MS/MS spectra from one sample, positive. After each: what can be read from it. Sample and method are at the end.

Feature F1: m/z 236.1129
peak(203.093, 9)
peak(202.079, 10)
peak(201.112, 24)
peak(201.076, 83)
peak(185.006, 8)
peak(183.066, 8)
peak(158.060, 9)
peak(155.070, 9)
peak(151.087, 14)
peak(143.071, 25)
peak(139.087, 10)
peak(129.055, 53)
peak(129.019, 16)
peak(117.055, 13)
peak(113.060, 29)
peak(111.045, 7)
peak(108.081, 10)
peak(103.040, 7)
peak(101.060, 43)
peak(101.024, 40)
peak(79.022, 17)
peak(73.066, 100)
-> Ion C9H18NO6+, likely [M+NH4]+ of C9H14O6; structure open. RT 153 s.
Peak formulas, by exact mass: 201.076 C9H13O5+ | 183.066 C9H11O4+ | 155.070 C8H11O3+ | 129.055 C6H9O3+ | 129.019 C5H5O4+ | 117.055 C5H9O3+ | 113.060 C6H9O2+ | 111.045 C6H7O2+ | 103.040 C4H7O3+ | 101.060 C5H9O2+ | 101.024 C4H5O3+ | 73.066 C4H9O+

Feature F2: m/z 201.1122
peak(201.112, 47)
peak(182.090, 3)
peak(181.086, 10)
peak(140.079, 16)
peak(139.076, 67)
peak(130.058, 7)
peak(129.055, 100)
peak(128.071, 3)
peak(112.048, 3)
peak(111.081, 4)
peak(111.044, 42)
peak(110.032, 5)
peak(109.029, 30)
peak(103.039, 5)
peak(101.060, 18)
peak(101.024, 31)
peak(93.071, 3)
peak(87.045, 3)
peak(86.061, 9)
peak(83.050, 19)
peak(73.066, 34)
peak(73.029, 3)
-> Composition C10H17O4+; not identified further. RT 154 s.
Possible structures for C10H16O4 [M+H]+ (probability): 1,6-dioxacyclododecane-7,12-dione, O=C1CCCCC(=O)OCCCCO1: 0.10 | not listed: 0.90
Peak formulas, by exact mass: 201.112 C10H17O4+ precursor | 139.076 C8H11O2+ | 129.055 C6H9O3+ | 111.044 C6H7O2+ | 109.029 C6H5O2+ | 103.039 C4H7O3+ | 101.060 C5H9O2+ | 101.024 C4H5O3+ | 83.050 C5H7O+ | 73.066 C4H9O+

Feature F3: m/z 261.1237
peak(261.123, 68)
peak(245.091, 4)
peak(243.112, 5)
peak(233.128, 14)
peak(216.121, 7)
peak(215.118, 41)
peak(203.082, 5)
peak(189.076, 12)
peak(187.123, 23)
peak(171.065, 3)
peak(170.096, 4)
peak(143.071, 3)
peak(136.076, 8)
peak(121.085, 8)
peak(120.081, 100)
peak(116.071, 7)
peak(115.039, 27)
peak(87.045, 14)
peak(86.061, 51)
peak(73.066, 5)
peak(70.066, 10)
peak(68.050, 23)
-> Best ion formula, uncertain: C14H17N2O3+. RT 156 s.
Peak formulas, by exact mass: 261.123 C14H17N2O3+ precursor | 233.128 C13H17N2O2+ | 215.118 C13H15N2O+ | 203.082 C11H11N2O2+ | 187.123 C12H15N2+ | 136.076 C8H10NO+ | 120.081 C8H10N+ | 116.071 C5H10NO2+ | 115.039 C5H7O3+ | 87.045 C4H7O2+ | 86.061 C4H8NO+ | 73.066 C4H9O+ | 70.066 C4H8N+ | 68.050 C4H6N+

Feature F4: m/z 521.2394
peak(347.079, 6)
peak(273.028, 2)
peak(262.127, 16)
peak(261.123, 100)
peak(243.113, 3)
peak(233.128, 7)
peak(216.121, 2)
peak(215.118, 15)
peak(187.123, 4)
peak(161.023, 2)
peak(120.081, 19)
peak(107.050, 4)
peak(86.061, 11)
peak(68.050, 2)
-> Composition C28H33N4O6+; not identified further. Likely class: Carboxylic acids and derivatives. RT 158 s.
Peak formulas, by exact mass: 347.079 C18H11N4O4+ | 261.123 C14H17N2O3+ | 233.128 C13H17N2O2+ | 215.118 C13H15N2O+ | 120.081 C8H10N+ | 86.061 C4H8NO+

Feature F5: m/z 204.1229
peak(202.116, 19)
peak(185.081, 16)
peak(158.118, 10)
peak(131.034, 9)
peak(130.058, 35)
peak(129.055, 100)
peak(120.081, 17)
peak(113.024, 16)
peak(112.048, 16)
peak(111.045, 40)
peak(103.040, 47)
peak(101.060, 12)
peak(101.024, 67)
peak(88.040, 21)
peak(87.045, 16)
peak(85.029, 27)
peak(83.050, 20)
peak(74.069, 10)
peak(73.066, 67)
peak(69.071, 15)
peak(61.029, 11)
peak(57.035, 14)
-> Composition C9H18NO4+; not identified further. RT 160 s.
Peak formulas, by exact mass: 158.118 C8H16NO2+ | 131.034 C5H7O4+ | 129.055 C6H9O3+ | 120.081 C8H10N+ | 111.045 C6H7O2+ | 103.040 C4H7O3+ | 101.060 C5H9O2+ | 101.024 C4H5O3+ | 88.040 C3H6NO2+ | 87.045 C4H7O2+ | 85.029 C4H5O2+ | 83.050 C5H7O+ | 73.066 C4H9O+ | 69.071 C5H9+ | 61.029 C2H5O2+ | 57.035 C3H5O+

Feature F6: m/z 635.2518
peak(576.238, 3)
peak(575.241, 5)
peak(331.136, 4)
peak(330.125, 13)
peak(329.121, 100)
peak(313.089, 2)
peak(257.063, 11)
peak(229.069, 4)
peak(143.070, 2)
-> Unassigned. RT 167 s.

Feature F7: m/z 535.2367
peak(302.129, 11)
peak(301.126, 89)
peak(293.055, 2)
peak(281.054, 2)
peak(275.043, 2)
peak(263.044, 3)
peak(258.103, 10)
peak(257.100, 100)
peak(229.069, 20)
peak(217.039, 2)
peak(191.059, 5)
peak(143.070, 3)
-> No annotation. RT 168 s.

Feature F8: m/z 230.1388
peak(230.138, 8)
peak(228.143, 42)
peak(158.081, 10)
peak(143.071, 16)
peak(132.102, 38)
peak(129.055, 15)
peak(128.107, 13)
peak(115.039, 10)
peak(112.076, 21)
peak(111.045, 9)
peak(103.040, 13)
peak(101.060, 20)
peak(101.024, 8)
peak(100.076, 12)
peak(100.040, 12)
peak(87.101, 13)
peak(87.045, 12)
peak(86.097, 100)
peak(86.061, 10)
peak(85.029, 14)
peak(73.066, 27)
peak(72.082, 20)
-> Ion C11H20NO4+, likely [M+H]+ of C11H19NO4; structure open. Likely class: Carboxylic acids and derivatives. RT 169 s.
Peak formulas, by exact mass: 230.138 C11H20NO4+ precursor | 158.081 C7H12NO3+ | 132.102 C6H14NO2+ | 129.055 C6H9O3+ | 128.107 C7H14NO+ | 115.039 C5H7O3+ | 112.076 C6H10NO+ | 111.045 C6H7O2+ | 103.040 C4H7O3+ | 101.060 C5H9O2+ | 101.024 C4H5O3+ | 100.076 C5H10NO+ | 100.040 C4H6NO2+ | 87.045 C4H7O2+ | 86.097 C5H12N+ | 86.061 C4H8NO+ | 85.029 C4H5O2+ | 73.066 C4H9O+ | 72.082 C4H10N+

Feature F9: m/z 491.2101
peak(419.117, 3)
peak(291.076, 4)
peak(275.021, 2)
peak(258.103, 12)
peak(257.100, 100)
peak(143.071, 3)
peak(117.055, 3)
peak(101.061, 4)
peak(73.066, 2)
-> No confident match or formula. RT 169 s.

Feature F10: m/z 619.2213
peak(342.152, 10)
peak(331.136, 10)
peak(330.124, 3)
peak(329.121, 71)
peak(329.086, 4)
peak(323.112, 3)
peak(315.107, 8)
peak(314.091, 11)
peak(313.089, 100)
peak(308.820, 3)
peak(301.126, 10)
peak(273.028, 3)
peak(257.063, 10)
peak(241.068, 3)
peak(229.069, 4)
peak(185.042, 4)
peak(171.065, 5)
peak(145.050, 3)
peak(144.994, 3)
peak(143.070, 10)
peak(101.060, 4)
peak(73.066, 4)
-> No annotation. RT 170 s.

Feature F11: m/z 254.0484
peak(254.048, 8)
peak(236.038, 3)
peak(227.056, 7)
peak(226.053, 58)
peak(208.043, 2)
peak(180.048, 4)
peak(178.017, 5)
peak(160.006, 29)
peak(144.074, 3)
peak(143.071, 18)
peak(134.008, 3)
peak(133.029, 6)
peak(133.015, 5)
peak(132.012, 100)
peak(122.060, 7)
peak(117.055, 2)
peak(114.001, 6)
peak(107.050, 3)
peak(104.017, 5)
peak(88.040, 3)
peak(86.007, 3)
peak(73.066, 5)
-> Best ion formula, uncertain: C11H12NO4S+. RT 170 s.
Peak formulas, by exact mass: 254.048 C11H12NO4S+ precursor | 226.053 C10H12NO3S+ | 180.048 C9H10NOS+ | 178.017 C5H8NO4S+ | 160.006 C5H6NO3S+ | 133.029 C8H5O2+ | 132.012 C4H6NO2S+ | 122.060 C7H8NO+ | 114.001 C4H4NOS+ | 104.017 C3H6NOS+

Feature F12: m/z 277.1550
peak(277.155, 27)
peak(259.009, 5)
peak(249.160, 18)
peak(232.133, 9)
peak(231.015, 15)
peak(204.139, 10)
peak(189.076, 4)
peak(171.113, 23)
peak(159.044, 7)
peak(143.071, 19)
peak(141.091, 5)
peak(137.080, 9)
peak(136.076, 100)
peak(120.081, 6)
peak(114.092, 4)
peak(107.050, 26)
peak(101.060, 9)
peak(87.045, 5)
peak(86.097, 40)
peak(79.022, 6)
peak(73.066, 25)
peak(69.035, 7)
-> Formula C15H20N2O3, ion [M+H]+. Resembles Cyclo(Tyr-Leu) (CC(C)CC1NC(=O)C(Cc2ccc(O)cc2)NC1=O) but not peak for peak; possibly an isomer. Belongs to Organic acids and derivatives / Carboxylic acids and derivatives. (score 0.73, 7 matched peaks). RT 175 s.
Peak formulas, by exact mass: 277.155 C15H21N2O3+ precursor | 249.160 C14H21N2O2+ | 232.133 C14H18NO2+ | 171.113 C8H15N2O2+ | 136.076 C8H10NO+ | 107.050 C7H7O+ | 86.097 C5H12N+

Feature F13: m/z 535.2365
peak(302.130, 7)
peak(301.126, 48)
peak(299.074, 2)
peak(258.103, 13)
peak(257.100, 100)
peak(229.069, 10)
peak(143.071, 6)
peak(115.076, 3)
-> No confident match or formula. RT 179 s.

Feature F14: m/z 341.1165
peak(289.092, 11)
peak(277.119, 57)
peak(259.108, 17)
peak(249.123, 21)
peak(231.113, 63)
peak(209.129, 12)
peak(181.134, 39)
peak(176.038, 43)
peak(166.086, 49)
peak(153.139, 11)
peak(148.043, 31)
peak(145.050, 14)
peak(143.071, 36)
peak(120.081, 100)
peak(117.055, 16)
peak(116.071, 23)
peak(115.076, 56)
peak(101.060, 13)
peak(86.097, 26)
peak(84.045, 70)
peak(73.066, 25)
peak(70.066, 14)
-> Ion C15H21N2O5S+, likely [M+H]+ of C15H20N2O5S; structure open. Likely class: Carboxylic acids and derivatives. RT 181 s.
Possible structures for C15H20N2O5S [M+H]+ (probability): CS(=O)CCC(NC=O)C(=O)NC(Cc1ccccc1)C(=O)O (in silico): 0.10 | not listed: 0.90
Peak formulas, by exact mass: 277.119 C14H17N2O4+ | 259.108 C14H15N2O3+ | 249.123 C13H17N2O3+ | 231.113 C13H15N2O2+ | 209.129 C11H17N2O2+ | 181.134 C10H17N2O+ | 176.038 C6H10NO3S+ | 166.086 C9H12NO2+ | 153.139 C9H17N2+ | 148.043 C5H10NO2S+ | 145.050 C6H9O4+ | 120.081 C8H10N+ | 117.055 C5H9O3+ | 116.071 C5H10NO2+ | 115.076 C6H11O2+ | 101.060 C5H9O2+ | 86.097 C5H12N+ | 84.045 C4H6NO+ | 73.066 C4H9O+ | 70.066 C4H8N+

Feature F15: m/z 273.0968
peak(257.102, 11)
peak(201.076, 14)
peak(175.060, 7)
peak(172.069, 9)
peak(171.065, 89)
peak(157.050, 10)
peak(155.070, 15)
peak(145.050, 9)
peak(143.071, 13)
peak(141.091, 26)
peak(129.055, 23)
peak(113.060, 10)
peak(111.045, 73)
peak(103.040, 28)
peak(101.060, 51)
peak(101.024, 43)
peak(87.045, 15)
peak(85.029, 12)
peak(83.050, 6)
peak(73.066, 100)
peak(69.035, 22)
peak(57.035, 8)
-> Composition C12H17O7+; not identified further. RT 182 s.
Peak formulas, by exact mass: 201.076 C9H13O5+ | 175.060 C7H11O5+ | 171.065 C8H11O4+ | 157.050 C7H9O4+ | 155.070 C8H11O3+ | 145.050 C6H9O4+ | 141.091 C8H13O2+ | 129.055 C6H9O3+ | 113.060 C6H9O2+ | 111.045 C6H7O2+ | 103.040 C4H7O3+ | 101.060 C5H9O2+ | 101.024 C4H5O3+ | 87.045 C4H7O2+ | 85.029 C4H5O2+ | 83.050 C5H7O+ | 73.066 C4H9O+ | 69.035 C4H5O+ | 57.035 C3H5O+

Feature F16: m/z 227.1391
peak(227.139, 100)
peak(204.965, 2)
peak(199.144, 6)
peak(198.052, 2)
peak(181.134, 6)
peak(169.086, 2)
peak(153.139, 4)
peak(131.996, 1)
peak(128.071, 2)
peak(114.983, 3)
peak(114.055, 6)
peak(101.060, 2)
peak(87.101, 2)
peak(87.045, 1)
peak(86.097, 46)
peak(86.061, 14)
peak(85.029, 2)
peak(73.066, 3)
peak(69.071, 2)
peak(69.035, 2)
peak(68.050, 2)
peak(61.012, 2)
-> Composition C11H19N2O3+; not identified further. Likely class: Carboxylic acids and derivatives. RT 185 s.
Peak formulas, by exact mass: 227.139 C11H19N2O3+ precursor | 199.144 C10H19N2O2+ | 181.134 C10H17N2O+ | 169.086 C9H13O3+ | 153.139 C9H17N2+ | 114.055 C5H8NO2+ | 101.060 C5H9O2+ | 86.097 C5H12N+ | 86.061 C4H8NO+ | 85.029 C4H5O2+ | 73.066 C4H9O+ | 68.050 C4H6N+

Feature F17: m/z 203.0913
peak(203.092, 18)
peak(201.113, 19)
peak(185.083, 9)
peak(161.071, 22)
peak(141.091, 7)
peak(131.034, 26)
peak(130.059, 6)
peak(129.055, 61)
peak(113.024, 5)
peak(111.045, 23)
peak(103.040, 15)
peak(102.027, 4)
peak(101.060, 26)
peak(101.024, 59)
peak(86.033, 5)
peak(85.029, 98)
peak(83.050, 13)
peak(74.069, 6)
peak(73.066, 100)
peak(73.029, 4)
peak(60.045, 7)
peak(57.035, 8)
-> Composition C9H15O5+; not identified further. RT 186 s.
Peak formulas, by exact mass: 203.092 C9H15O5+ precursor | 141.091 C8H13O2+ | 131.034 C5H7O4+ | 129.055 C6H9O3+ | 113.024 C5H5O3+ | 111.045 C6H7O2+ | 103.040 C4H7O3+ | 101.060 C5H9O2+ | 101.024 C4H5O3+ | 85.029 C4H5O2+ | 83.050 C5H7O+ | 73.066 C4H9O+ | 73.029 C3H5O2+ | 57.035 C3H5O+

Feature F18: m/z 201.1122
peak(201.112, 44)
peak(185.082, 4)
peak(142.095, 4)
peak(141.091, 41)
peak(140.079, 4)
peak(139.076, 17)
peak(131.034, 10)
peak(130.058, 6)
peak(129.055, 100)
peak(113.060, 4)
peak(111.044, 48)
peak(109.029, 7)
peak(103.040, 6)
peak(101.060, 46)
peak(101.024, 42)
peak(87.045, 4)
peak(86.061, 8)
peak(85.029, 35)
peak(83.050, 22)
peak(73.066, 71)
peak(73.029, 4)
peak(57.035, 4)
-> Composition C10H17O4+; not identified further. RT 188 s.
Peak formulas, by exact mass: 201.112 C10H17O4+ precursor | 185.082 C9H13O4+ | 141.091 C8H13O2+ | 139.076 C8H11O2+ | 131.034 C5H7O4+ | 129.055 C6H9O3+ | 111.044 C6H7O2+ | 109.029 C6H5O2+ | 103.040 C4H7O3+ | 101.060 C5H9O2+ | 101.024 C4H5O3+ | 85.029 C4H5O2+ | 83.050 C5H7O+ | 73.066 C4H9O+

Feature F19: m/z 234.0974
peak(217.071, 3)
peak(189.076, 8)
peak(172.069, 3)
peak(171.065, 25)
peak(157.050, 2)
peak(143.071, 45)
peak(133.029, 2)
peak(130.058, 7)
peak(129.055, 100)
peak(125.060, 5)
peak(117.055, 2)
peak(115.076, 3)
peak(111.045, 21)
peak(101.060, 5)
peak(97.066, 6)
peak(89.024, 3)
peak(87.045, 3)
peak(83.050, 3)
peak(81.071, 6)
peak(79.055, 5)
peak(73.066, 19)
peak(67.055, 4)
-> Ion C9H16NO6+, likely [M+NH4]+ of C9H12O6; structure open. RT 189 s.
Peak formulas, by exact mass: 189.076 C8H13O5+ | 171.065 C8H11O4+ | 129.055 C6H9O3+ | 125.060 C7H9O2+ | 111.045 C6H7O2+ | 101.060 C5H9O2+ | 97.066 C6H9O+ | 81.071 C6H9+ | 79.055 C6H7+ | 73.066 C4H9O+ | 67.055 C5H7+

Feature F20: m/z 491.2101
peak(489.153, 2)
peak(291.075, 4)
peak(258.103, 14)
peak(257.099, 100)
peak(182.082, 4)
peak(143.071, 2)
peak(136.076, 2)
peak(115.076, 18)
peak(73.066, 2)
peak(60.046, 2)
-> Not annotated. RT 191 s.

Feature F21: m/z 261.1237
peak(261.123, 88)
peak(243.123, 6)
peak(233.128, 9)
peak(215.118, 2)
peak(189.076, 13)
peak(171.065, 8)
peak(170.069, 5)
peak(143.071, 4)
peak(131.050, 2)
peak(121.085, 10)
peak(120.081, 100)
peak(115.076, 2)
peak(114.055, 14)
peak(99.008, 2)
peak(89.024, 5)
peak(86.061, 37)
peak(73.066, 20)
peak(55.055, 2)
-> Composition C14H17N2O3+; not identified further. Likely class: Carboxylic acids and derivatives. RT 194 s.
Peak formulas, by exact mass: 261.123 C14H17N2O3+ precursor | 233.128 C13H17N2O2+ | 120.081 C8H10N+ | 114.055 C5H8NO2+ | 89.024 C3H5O3+ | 86.061 C4H8NO+ | 73.066 C4H9O+

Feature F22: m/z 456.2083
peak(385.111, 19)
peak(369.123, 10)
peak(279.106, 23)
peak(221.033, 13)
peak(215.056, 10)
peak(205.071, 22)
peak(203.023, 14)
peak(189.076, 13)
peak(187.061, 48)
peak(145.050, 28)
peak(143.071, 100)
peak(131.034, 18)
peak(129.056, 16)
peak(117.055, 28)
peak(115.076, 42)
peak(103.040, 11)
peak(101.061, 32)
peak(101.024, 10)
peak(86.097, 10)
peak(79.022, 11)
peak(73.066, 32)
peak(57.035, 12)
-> Ion C18H34NO12+, likely [M+NH4]+ of C18H30O12; structure open. RT 205 s.
Peak formulas, by exact mass: 221.033 C10H7NO5+• | 215.056 C9H11O6+ | 205.071 C8H13O6+ | 189.076 C8H13O5+ | 187.061 C8H11O5+ | 145.050 C6H9O4+ | 131.034 C5H7O4+ | 129.056 C6H9O3+ | 117.055 C5H9O3+ | 115.076 C6H11O2+ | 103.040 C4H7O3+ | 101.061 C5H9O2+ | 101.024 C4H5O3+ | 73.066 C4H9O+ | 57.035 C3H5O+

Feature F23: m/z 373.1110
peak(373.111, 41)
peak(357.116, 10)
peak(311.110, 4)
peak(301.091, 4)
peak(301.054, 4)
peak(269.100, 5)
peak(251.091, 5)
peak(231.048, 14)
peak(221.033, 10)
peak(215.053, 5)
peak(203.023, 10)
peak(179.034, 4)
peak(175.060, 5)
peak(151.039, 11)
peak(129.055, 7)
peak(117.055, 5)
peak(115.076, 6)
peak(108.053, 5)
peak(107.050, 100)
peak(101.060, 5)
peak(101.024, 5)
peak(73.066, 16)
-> Unassigned. RT 207 s.

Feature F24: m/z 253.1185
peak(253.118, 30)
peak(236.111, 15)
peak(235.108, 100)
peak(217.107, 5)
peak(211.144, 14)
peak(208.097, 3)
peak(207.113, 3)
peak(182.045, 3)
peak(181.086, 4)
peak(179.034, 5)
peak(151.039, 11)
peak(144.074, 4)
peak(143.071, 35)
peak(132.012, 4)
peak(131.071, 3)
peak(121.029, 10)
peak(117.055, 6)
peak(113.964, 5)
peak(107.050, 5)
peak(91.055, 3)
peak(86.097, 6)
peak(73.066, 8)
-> Best formula C12H16N2O4 as [M+H]+; not identified further. RT 210 s.
Peak formulas, by exact mass: 253.118 C12H17N2O4+ precursor | 235.108 C12H15N2O3+ | 179.034 C9H7O4+ | 151.039 C8H7O3+ | 121.029 C7H5O2+ | 117.055 C5H9O3+ | 107.050 C7H7O+ | 86.097 C5H12N+ | 73.066 C4H9O+

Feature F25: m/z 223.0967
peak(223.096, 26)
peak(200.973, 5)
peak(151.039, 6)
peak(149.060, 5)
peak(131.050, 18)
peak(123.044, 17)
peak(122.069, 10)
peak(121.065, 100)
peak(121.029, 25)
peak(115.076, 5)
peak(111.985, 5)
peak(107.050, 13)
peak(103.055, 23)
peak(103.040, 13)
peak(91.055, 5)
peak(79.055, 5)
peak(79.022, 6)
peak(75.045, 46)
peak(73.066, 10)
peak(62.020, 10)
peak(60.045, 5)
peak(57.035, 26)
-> Ion C12H15O4+, likely [M+H]+ of C12H14O4; structure open. RT 212 s.
Possible structures for C12H14O4 [M+H]+ (probability): CCC(=O)OCC1COc2ccccc2O1 (in silico): 0.07 | 2-[[2-(oxiran-2-ylmethoxy)phenoxy]methyl]oxirane, c1ccc(OCC2CO2)c(OCC2CO2)c1: 0.05 | not listed: 0.88
Peak formulas, by exact mass: 223.096 C12H15O4+ precursor | 151.039 C8H7O3+ | 149.060 C9H9O2+ | 131.050 C9H7O+ | 123.044 C7H7O2+ | 121.065 C8H9O+ | 121.029 C7H5O2+ | 115.076 C6H11O2+ | 107.050 C7H7O+ | 103.055 C8H7+ | 103.040 C4H7O3+ | 91.055 C7H7+ | 79.055 C6H7+ | 75.045 C3H7O2+ | 73.066 C4H9O+ | 57.035 C3H5O+

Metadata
Source: Fusarium fujikuroi
Mass spectrometer: Q Exactive
This injection: medium: high-nitrogen ICI medium (60 mM NH4NO3); treatment: conditioned medium of R. solanacearum ΔrmyA mutant (no ralsolamycin); material: culture extract
Project: Fusarium
Tags: Co-Culture 10% ICI 100% ICI
Accession: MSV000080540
